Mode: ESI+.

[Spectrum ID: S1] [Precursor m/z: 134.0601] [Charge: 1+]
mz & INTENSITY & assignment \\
53.0392 & 2.5 & C4H5+ \\
55.0548 & 3.1 &  \\
57.0341 & 2.6 & C3H5O+ \\
70.0657 & 2.8 &  \\
73.0289 & 2.6 &  \\
79.0548 & 15.4 & C6H7+ \\
95.0495 & 8.3 & C6H7O+ \\
98.0603 & 5.5 &  \\
106.0654 & 16.5 & C7H8N+ \\
134.0601 & 100.0 & C8H8NO+ precursor \\
//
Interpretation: Ion formula C8H8NO+; adduct and structure open. May be an in-source fragment. Confidence 1.00. RT 16 s.

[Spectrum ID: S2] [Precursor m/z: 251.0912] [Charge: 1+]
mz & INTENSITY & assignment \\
59.0498 & 9.8 & C3H7O+ \\
151.0753 & 5.0 & C9H11O2+ \\
161.0595 & 13.6 & C10H9O2+ \\
189.0544 & 10.4 & C11H9O3+ \\
207.0651 & 100.0 & C11H11O4+ \\
223.0574 & 7.7 &  \\
251.0912 & 70.2 & C13H15O5+ precursor \\
//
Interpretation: Likely formula C13H14O5 ([M+H]+, ion C13H15O5+). Confidence 0.82. RT 135 s.

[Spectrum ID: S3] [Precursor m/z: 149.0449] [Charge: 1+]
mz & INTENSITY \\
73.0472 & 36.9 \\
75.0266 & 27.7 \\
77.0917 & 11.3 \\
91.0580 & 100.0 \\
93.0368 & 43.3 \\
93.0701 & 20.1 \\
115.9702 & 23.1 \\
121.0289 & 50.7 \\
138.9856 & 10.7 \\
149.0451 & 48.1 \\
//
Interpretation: No confident match or formula. RT 162 s.

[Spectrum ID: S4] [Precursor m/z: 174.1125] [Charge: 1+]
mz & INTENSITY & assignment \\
60.0451 & 100.0 & C2H6NO+ \\
69.0705 & 17.3 & C5H9+ \\
132.0808 & 12.2 &  \\
159.1036 & 5.3 &  \\
//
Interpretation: Likely formula C8H15NO3 ([M+H]+, ion C8H16NO3+). Class: Carboxylic acids and derivatives. Confidence 0.91. RT 50 s.

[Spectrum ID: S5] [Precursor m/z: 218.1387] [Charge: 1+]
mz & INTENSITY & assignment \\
69.0705 & 4.8 & C5H9+ \\
86.0605 & 100.0 & C4H8NO+ \\
104.0707 & 4.6 & C4H10NO2+ \\
159.0806 & 4.2 &  \\
173.0961 & 11.2 &  \\
194.9429 & 12.8 &  \\
//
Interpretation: Ion formula C10H20NO4+; adduct and structure open. Class: Carboxylic acids and derivatives. Confidence 0.99. RT 103 s.

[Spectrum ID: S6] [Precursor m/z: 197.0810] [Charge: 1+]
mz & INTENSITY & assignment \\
53.0393 & 30.2 & C4H5+ \\
70.0658 & 26.8 &  \\
71.0498 & 100.0 & C4H7O+ \\
95.0496 & 68.7 & C6H7O+ \\
99.0444 & 28.1 & C5H7O2+ \\
109.0653 & 47.2 & C7H9O+ \\
115.0394 & 25.7 & C5H7O3+ \\
123.0444 & 47.3 & C7H7O2+ \\
151.0755 & 28.5 & C9H11O2+ \\
197.0805 & 28.1 & C10H13O4+ precursor \\
//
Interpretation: C10H13O4+ fits the precursor and fragments; [M+H]+ of C10H12O4. Structure not assigned. RT 19 s.

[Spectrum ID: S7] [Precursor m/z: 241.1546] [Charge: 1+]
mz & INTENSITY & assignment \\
56.9655 & 28.0 &  \\
84.0814 & 15.0 & C5H10N+ \\
100.0761 & 100.0 & C5H10NO+ \\
126.0915 & 37.1 & C7H12NO+ \\
147.0334 & 12.6 &  \\
165.0433 & 13.3 &  \\
169.0973 & 46.6 & C8H13N2O2+ \\
187.0033 & 32.7 &  \\
205.0142 & 18.4 &  \\
241.1551 & 73.7 & C12H21N2O3+ precursor \\
//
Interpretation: Ion formula C12H21N2O3+; adduct and structure open. Confidence 0.99. RT 18 s.

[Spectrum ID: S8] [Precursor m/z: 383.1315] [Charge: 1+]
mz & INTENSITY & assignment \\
159.0794 & 4.9 &  \\
174.9688 & 7.2 &  \\
185.0421 & 38.9 & C6H10NaO5+ \\
203.0527 & 35.0 & C6H12NaO6+ \\
221.0537 & 5.5 &  \\
221.0783 & 100.0 & C10H14NaO4+ \\
383.1293 & 36.9 & C16H24NaO9+ precursor \\
//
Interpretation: Likely formula C16H24O9 ([M+Na]+, ion C16H24NaO9+). Confidence 0.99. RT 18 s.
Ranked candidates for C16H24O9 [M+Na]+: Deoxyloganic acid (Not validated), CC1CCC2C(C(=O)O)=COC(OC3OC(CO)C(O)C(O)C3O)C12 (10%); other (90%)

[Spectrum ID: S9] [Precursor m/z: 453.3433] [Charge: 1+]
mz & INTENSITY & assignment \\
86.0969 & 69.1 & C5H12N+ \\
114.0916 & 7.2 & C6H12NO+ \\
154.1591 & 8.4 & C10H20N+ \\
182.1538 & 23.4 & C11H20NO+ \\
199.1804 & 13.3 & C11H23N2O+ \\
227.1754 & 100.0 & C12H23N2O2+ \\
//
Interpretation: Ion formula C24H45N4O4+; adduct and structure open. Class: Carboxylic acids and derivatives. Confidence 0.99. RT 179 s.

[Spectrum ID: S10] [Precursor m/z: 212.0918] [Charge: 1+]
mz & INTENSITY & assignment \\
125.0709 & 4.4 &  \\
134.0602 & 25.1 & C8H8NO+ \\
152.0707 & 100.0 & C8H10NO2+ \\
194.0809 & 7.5 & C10H12NO3+ \\
195.0767 & 10.8 &  \\
212.0919 & 7.1 & C10H14NO4+ precursor \\
//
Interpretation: Likely formula C10H13NO4 ([M+H]+, ion C10H14NO4+). Confidence 0.99. RT 23 s.
Ranked candidates for C10H13NO4 [M+H]+: CC(=O)OCc1c(CO)cnc(C)c1O (8%); CC(=O)OCc1cnc(C)c(O)c1CO (in silico) (3%); other (89%)

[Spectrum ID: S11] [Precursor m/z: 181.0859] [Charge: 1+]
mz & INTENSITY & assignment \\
93.0703 & 16.2 & C7H9+ \\
95.0495 & 15.1 & C6H7O+ \\
99.0447 & 11.2 &  \\
107.0859 & 30.3 & C8H11+ \\
117.0701 & 14.2 & C9H9+ \\
121.0651 & 31.3 & C8H9O+ \\
125.0600 & 13.9 &  \\
135.0805 & 100.0 & C9H11O+ \\
163.0751 & 24.3 & C10H11O2+ \\
181.0859 & 21.0 & C10H13O3+ precursor \\
//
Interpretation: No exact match. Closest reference: Terrein, CCCC1CC(=O)C(=O)C1=O ([M+H]+ 155.0703), shifted by +26.0157 (+C2H2). Likely C10H12O3, observed as [M+H]+. The formula is firmer than the structure. RT 170 s.

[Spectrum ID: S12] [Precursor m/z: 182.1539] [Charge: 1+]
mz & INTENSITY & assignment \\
69.0704 & 11.8 & C5H9+ \\
81.0702 & 8.4 & C6H9+ \\
86.0966 & 8.9 & C5H12N+ \\
95.0497 & 7.7 & C6H7O+ \\
98.0968 & 100.0 & C6H12N+ \\
116.9663 & 38.5 &  \\
126.0911 & 9.1 & C7H12NO+ \\
139.9823 & 45.7 &  \\
156.9967 & 8.9 &  \\
182.1540 & 47.1 & C11H20NO+ precursor \\
//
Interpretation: Ion formula C11H20NO+; adduct and structure open. May be an in-source fragment. Confidence 0.97. RT 178 s.

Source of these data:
Listed for the study as a whole: Botrytis cinerea, Bacillus subtilis
Acquired on: Q Exactive HF
Method: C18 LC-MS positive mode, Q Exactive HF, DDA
Project: Botrytis-Bacillus - Interaction
